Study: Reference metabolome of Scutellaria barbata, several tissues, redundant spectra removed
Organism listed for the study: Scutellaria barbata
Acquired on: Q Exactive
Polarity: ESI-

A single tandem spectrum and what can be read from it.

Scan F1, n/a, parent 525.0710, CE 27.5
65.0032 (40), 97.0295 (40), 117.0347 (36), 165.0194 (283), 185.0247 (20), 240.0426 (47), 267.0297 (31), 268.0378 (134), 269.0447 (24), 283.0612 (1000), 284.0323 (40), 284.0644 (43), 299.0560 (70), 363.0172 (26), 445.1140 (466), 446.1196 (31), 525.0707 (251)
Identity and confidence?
Likely formula C22H22O13S ([M-H]-, ion C22H21O13S-).
Peaks: 525.0707 C22H21O13S- precursor; 445.1140 C22H21O10- loss of SO3; 299.0560 C16H11O6-; 283.0612 C16H11O5-; 268.0378 C15H8O5-•; 165.0194 C8H5O4-; 97.0295 C5H5O2-; 65.0032 C4HO-
